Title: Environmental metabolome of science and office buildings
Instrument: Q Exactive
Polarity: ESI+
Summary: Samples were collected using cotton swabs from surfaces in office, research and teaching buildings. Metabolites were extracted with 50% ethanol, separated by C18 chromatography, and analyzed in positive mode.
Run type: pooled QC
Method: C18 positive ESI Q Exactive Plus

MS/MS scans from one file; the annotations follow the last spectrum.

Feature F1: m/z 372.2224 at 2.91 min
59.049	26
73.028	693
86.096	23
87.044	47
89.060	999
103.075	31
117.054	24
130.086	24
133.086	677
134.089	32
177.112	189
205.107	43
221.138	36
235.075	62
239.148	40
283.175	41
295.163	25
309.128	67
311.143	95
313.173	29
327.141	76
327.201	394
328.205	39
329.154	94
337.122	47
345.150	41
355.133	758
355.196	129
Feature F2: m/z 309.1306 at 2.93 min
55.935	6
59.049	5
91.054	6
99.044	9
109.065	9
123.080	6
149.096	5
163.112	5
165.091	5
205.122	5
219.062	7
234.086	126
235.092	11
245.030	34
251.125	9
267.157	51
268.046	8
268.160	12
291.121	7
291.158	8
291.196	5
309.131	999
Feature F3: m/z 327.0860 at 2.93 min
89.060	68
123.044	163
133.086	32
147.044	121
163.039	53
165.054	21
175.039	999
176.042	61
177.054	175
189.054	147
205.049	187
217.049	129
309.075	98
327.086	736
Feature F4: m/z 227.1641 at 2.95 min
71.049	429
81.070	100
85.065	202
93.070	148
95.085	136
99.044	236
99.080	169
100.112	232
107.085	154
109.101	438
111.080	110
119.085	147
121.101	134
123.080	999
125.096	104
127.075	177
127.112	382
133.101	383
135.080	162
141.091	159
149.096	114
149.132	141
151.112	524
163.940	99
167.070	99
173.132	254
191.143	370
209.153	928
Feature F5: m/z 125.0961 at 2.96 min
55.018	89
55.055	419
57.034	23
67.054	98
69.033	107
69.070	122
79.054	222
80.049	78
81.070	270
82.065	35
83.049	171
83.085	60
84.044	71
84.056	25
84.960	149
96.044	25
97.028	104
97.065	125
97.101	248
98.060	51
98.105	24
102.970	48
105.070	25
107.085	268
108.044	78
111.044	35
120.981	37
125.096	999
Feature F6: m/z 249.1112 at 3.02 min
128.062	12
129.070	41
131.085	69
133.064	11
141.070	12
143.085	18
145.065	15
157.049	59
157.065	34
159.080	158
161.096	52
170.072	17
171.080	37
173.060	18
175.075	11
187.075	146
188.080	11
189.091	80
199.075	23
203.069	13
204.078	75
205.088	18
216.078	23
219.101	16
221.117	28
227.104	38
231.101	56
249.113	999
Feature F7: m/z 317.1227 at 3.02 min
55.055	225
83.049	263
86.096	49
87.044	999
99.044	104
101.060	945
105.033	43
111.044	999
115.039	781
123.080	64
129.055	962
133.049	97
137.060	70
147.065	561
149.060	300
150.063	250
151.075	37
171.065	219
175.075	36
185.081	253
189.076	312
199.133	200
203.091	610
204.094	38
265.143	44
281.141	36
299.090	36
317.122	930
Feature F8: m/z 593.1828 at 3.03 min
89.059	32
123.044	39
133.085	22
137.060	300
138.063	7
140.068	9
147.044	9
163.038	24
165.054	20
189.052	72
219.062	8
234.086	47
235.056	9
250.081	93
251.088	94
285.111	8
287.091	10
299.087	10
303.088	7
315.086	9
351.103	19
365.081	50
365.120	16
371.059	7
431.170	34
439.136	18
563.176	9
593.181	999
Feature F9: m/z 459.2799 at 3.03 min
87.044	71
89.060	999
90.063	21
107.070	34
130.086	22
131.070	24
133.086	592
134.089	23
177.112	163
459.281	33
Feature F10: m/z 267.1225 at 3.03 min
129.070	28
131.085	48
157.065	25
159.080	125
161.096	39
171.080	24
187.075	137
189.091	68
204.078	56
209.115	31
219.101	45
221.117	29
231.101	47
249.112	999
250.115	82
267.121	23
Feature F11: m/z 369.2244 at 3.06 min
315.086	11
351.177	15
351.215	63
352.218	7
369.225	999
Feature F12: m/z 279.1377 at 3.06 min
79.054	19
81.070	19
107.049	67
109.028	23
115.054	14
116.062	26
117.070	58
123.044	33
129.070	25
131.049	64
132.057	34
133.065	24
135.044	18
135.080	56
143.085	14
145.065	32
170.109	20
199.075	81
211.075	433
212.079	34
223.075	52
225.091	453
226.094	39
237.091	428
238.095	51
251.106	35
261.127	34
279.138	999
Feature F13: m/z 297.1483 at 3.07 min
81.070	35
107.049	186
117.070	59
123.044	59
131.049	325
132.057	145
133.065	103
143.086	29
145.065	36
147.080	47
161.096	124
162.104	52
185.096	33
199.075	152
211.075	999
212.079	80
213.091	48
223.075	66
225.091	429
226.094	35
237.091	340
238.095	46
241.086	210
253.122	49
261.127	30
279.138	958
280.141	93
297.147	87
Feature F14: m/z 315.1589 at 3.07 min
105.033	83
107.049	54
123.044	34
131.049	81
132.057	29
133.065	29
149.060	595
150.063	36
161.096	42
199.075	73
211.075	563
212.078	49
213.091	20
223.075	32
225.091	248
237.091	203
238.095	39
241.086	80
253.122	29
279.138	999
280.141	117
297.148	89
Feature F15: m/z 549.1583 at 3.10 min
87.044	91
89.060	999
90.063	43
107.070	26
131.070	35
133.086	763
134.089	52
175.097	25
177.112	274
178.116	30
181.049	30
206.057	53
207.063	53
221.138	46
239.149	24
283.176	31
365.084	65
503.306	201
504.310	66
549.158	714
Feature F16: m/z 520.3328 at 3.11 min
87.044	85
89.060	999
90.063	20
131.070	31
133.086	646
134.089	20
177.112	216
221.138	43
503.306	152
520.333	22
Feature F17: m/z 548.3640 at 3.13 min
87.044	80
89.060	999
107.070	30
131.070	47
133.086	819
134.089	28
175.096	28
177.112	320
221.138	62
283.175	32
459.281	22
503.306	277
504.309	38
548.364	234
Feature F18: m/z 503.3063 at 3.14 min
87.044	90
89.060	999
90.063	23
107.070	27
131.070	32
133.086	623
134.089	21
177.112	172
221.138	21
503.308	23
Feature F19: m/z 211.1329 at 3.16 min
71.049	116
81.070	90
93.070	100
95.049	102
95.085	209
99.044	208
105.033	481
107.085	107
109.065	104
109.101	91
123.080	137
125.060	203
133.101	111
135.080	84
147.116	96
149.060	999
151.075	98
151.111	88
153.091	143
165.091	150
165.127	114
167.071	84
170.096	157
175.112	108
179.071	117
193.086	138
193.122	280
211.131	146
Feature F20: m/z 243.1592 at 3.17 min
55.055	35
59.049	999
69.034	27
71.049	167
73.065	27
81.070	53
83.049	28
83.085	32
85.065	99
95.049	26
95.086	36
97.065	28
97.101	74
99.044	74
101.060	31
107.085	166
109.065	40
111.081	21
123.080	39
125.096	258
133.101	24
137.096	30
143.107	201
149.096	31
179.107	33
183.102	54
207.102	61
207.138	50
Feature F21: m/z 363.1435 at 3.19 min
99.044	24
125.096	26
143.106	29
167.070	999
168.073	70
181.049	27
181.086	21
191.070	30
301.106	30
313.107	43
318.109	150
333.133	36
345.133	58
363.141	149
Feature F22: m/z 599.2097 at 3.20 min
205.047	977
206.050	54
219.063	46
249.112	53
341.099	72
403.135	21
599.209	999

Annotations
F1 (372.2224): Likely formula C15H30O9 ([M+NH4]+, ion C15H34NO9+). Class: Carboxylic acids and derivatives.
Peak assignments: 73.028 C3H5O2+; 87.044 C4H7O2+; 89.060 C4H9O2+; 133.086 C6H13O3+; 177.112 C8H17O4+; 283.175 C12H27O7+; 327.201 C14H31O8+; 355.196 C15H31O9+
Chance of each structure for C15H30O9 [M+NH4]+: O=C(O)CCOCCOCCOCCOCCOCCOCCO: 0.12; O=COCCOCCOCCOCCOCCOCCOCCO (in silico): 0.09; none of these: 0.79
F2 (309.1306): Likely formula C14H22O6 ([M+Na]+, ion C14H22NaO6+).
Peak assignments: 59.049 C3H7O+; 91.054 C7H7+; 99.044 C5H7O2+; 109.065 C7H9O+; 123.080 C8H11O+; 149.096 C10H13O+; 163.112 C11H15O+; 165.091 C10H13O2+; 205.122 C13H17O2+; 234.086 C11H15NaO4+•; 251.125 C12H20NaO4+; 309.131 C14H22NaO6+ (precursor)
Chance of each structure for C14H22O6 [M+Na]+: COc1cc(CCCO)cc(OC)c1OC(CO)CO: 0.48; none of these: 0.52
F3 (327.0860): The ion is C18H15O6+. Class: Flavonoids.
Peak assignments: 123.044 C7H7O2+; 147.044 C9H7O2+; 163.039 C9H7O3+; 175.039 C10H7O3+; 177.054 C10H9O3+; 189.054 C11H9O3+; 205.049 C11H9O4+; 217.049 C12H9O4+; 309.075 C18H13O5+; 327.086 C18H15O6+ (precursor)
F4 (227.1641): Likely formula C13H22O3 ([M+H]+, ion C13H23O3+).
Peak assignments: 71.049 C4H7O+; 81.070 C6H9+; 85.065 C5H9O+; 93.070 C7H9+; 95.085 C7H11+; 99.044 C5H7O2+; 99.080 C6H11O+; 107.085 C8H11+; 109.101 C8H13+; 111.080 C7H11O+; 119.085 C9H11+; 121.101 C9H13+; 123.080 C8H11O+; 125.096 C8H13O+; 127.075 C7H11O2+; 127.112 C8H15O+; 133.101 C10H13+; 141.091 C8H13O2+; 149.096 C10H13O+; 149.132 C11H17+; 151.112 C10H15O+; 173.132 C13H17+; 191.143 C13H19O+; 209.153 C13H21O2+
F5 (125.0961): The ion is C8H13O+. Possibly formed in the source.
Peak assignments: 55.018 C3H3O+; 55.055 C4H7+; 57.034 C3H5O+; 67.054 C5H7+; 69.033 C4H5O+; 69.070 C5H9+; 79.054 C6H7+; 81.070 C6H9+; 83.049 C5H7O+; 83.085 C6H11+; 97.065 C6H9O+; 97.101 C7H13+; 107.085 C8H11+; 125.096 C8H13O+ (precursor)
F6 (249.1112): The ion is C14H17O4+.
Peak assignments: 129.070 C10H9+; 131.085 C10H11+; 133.064 C9H9O+; 141.070 C11H9+; 143.085 C11H11+; 145.065 C10H9O+; 157.049 C7H9O4+; 157.065 C11H9O+; 159.080 C11H11O+; 161.096 C11H13O+; 170.072 C12H10O+•; 171.080 C12H11O+; 173.060 C11H9O2+; 175.075 C11H11O2+; 187.075 C12H11O2+; 189.091 C12H13O2+; 199.075 C13H11O2+; 203.069 C12H11O3+; 204.078 C12H12O3+•; 216.078 C13H12O3+•; 219.101 C13H15O3+; 221.117 C13H17O3+; 231.101 C14H15O3+; 249.113 C14H17O4+ (precursor)
F7 (317.1227): Best ion formula, uncertain: C14H21O8+.
Peak assignments: 55.055 C4H7+; 83.049 C5H7O+; 87.044 C4H7O2+; 99.044 C5H7O2+; 101.060 C5H9O2+; 105.033 C7H5O+; 111.044 C6H7O2+; 115.039 C5H7O3+; 123.080 C8H11O+; 129.055 C6H9O3+; 133.049 C5H9O4+; 137.060 C8H9O2+; 147.065 C6H11O4+; 149.060 C9H9O2+; 171.065 C8H11O4+; 185.081 C9H13O4+; 189.076 C8H13O5+; 199.133 C11H19O3+; 203.091 C9H15O5+; 317.122 C14H21O8+ (precursor)
F8 (593.1828): Likely formula C26H34O14 ([M+Na]+, ion C26H34NaO14+). Class: Tannins.
Peak assignments: 89.059 C4H9O2+; 123.044 C7H7O2+; 133.085 C6H13O3+; 137.060 C8H9O2+; 163.038 C9H7O3+; 165.054 C9H9O3+; 189.052 C9H10NaO3+; 234.086 C11H15NaO4+•; 250.081 C11H15NaO5+•; 251.088 C11H16NaO5+; 365.120 C16H22NaO8+; 431.170 C23H27O8+; 439.136 C22H24NaO8+; 593.181 C26H34NaO14+ (precursor)
Chance of each structure for C26H34O14 [M+Na]+: COc1cc(C(=O)OCC2OC(Oc3c(OC)cc(CC(O)CO)cc3OC)C(O)C(O)C2O)cc(OC)c1O (in silico): 0.15; none of these: 0.85
F9 (459.2799): Level 3: C20H42O11 | [M+H]+ | decaethylene glycol or isomer | O(CCOCCOCCO)CCOCCOCCOCCOCCOCCOCCO.
Peak assignments: 87.044 C4H7O2+; 89.060 C4H9O2+; 107.070 C4H11O3+; 131.070 C6H11O3+; 133.086 C6H13O3+; 177.112 C8H17O4+; 459.281 C20H43O11+ (precursor)
F10 (267.1225): Likely formula C14H18O5 ([M+H]+, ion C14H19O5+).
Peak assignments: 131.085 C10H11+; 159.080 C11H11O+; 187.075 C12H11O2+; 189.091 C12H13O2+; 219.101 C13H15O3+; 231.101 C14H15O3+; 249.112 C14H17O4+; 267.121 C14H19O5+ (precursor)
F11 (369.2244): Likely formula C18H34O6 ([M+Na]+, ion C18H34NaO6+).
Peak assignments: 351.215 C18H32NaO5+; 369.225 C18H34NaO6+ (precursor)
F12 (279.1377): The ion is C19H19O2+.
Peak assignments: 79.054 C6H7+; 81.070 C6H9+; 107.049 C7H7O+; 109.028 C6H5O2+; 117.070 C9H9+; 123.044 C7H7O2+; 129.070 C10H9+; 131.049 C9H7O+; 133.065 C9H9O+; 135.080 C9H11O+; 145.065 C10H9O+; 199.075 C13H11O2+; 211.075 C14H11O2+; 223.075 C15H11O2+; 225.091 C15H13O2+; 237.091 C16H13O2+; 251.106 C17H15O2+; 261.127 C19H17O+; 279.138 C19H19O2+ (precursor)
F13 (297.1483): The ion is C19H21O3+.
Peak assignments: 107.049 C7H7O+; 117.070 C9H9+; 123.044 C7H7O2+; 131.049 C9H7O+; 132.057 C9H8O+•; 133.065 C9H9O+; 147.080 C10H11O+; 161.096 C11H13O+; 199.075 C13H11O2+; 211.075 C14H11O2+; 213.091 C14H13O2+; 223.075 C15H11O2+; 225.091 C15H13O2+; 237.091 C16H13O2+; 241.086 C15H13O3+; 253.122 C17H17O2+; 279.138 C19H19O2+; 297.147 C19H21O3+ (precursor)
F14 (315.1589): The ion is C19H23O4+.
Peak assignments: 105.033 C7H5O+; 107.049 C7H7O+; 131.049 C9H7O+; 149.060 C9H9O2+; 161.096 C11H13O+; 199.075 C13H11O2+; 211.075 C14H11O2+; 225.091 C15H13O2+; 237.091 C16H13O2+; 241.086 C15H13O3+; 279.138 C19H19O2+; 297.148 C19H21O3+
F15 (549.1583): Likely formula C24H30O13 ([M+Na]+, ion C24H30NaO13+). Class: Tannins.
Peak assignments: 87.044 C4H7O2+; 89.060 C4H9O2+; 133.086 C6H13O3+; 177.112 C8H17O4+; 207.063 C9H12NaO4+; 221.138 C10H21O5+; 365.084 C15H18NaO9+; 549.158 C24H30NaO13+ (precursor)
Chance of each structure for C24H30O13 [M+Na]+: COc1cc(C(=O)OCC2OC(Oc3c(OC)cc(CO)cc3OC)C(O)C(O)C2O)cc(OC)c1O (in silico): 0.17; COc1cc(C(=O)OCC2OC(Oc3cc(OC)c(OC)c(OC)c3)C(O)C(O)C2O)cc(OC)c1O: 0.05; none of these: 0.78
F16 (520.3328): [M+NH4]+, C22H46O12, OCCOCCOCCOCCOCCOCCOCCOCCOCCOCCOCCO, undecaethylene glycol [level 2].
Peak assignments: 87.044 C4H7O2+; 89.060 C4H9O2+ (piece *CCOCCO); 131.070 C6H11O3+; 133.086 C6H13O3+ (piece *CCOCCOCCO); 177.112 C8H17O4+ (piece *CCOCCOCCOCCO); 221.138 C10H21O5+ (piece *CCOCCOCCOCCOCCO); 503.306 C22H47O12+; 520.333 C22H50NO12+ (precursor)
F17 (548.3640): Likely formula C24H50O12 ([M+NH4]+, ion C24H54NO12+). Class: Organooxygen compounds.
Peak assignments: 87.044 C4H7O2+; 89.060 C4H9O2+; 131.070 C6H11O3+; 133.086 C6H13O3+; 177.112 C8H17O4+; 221.138 C10H21O5+; 503.306 C22H47O12+; 548.364 C24H54NO12+ (precursor)
Chance of each structure for C24H50O12 [M+NH4]+: CCOCCOCCOCCOCCOCCOCCOCCOCCOCCOCCOCCO (in silico): 0.13; none of these: 0.87
F18 (503.3063): [M+H]+ of undecaethylene glycol (C22H46O12); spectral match. C(COCCOCCOCCOCCOCCOCCOCCO)OCCOCCOCCO. Class: Organic oxygen compounds / Organooxygen compounds. Possibly an in-source product of F16.
Peak assignments: 87.044 C4H7O2+; 89.060 C4H9O2+ (piece *CCOCCO); 107.070 C4H11O3+ (piece *OCCOCCO); 131.070 C6H11O3+; 133.086 C6H13O3+ (piece *CCOCCOCCO); 177.112 C8H17O4+ (piece *CCOCCOCCOCCO); 221.138 C10H21O5+ (piece *CCOCCOCCOCCOCCO); 503.308 C22H47O12+ (precursor)
F19 (211.1329): The ion is C12H19O3+.
Peak assignments: 71.049 C4H7O+; 81.070 C6H9+; 93.070 C7H9+; 95.049 C6H7O+; 95.085 C7H11+; 99.044 C5H7O2+; 105.033 C7H5O+; 107.085 C8H11+; 109.065 C7H9O+; 109.101 C8H13+; 123.080 C8H11O+; 125.060 C7H9O2+; 133.101 C10H13+; 135.080 C9H11O+; 147.116 C11H15+; 149.060 C9H9O2+; 151.075 C9H11O2+; 151.111 C10H15O+; 153.091 C9H13O2+; 165.091 C10H13O2+; 165.127 C11H17O+; 167.071 C9H11O3+; 175.112 C12H15O+; 193.122 C12H17O2+; 211.131 C12H19O3+ (precursor)
F20 (243.1592): The ion is C13H23O4+.
Peak assignments: 59.049 C3H7O+; 71.049 C4H7O+; 81.070 C6H9+; 85.065 C5H9O+; 97.101 C7H13+; 99.044 C5H7O2+; 107.085 C8H11+; 109.065 C7H9O+; 125.096 C8H13O+; 143.107 C8H15O2+; 183.102 C10H15O3+; 207.138 C13H19O2+
F21 (363.1435): The ion is C19H23O7+.
Peak assignments: 167.070 C9H11O3+; 313.107 C18H17O5+; 318.109 C17H18O6+•; 345.133 C19H21O6+; 363.141 C19H23O7+ (precursor)
F22 (599.2097): Likely formula C29H36O12 ([M+Na]+, ion C29H36NaO12+).
Peak assignments: 205.047 C9H10NaO4+; 219.063 C10H12NaO4+; 249.112 C14H17O4+; 341.099 C17H18NaO6+; 599.209 C29H36NaO12+ (precursor)
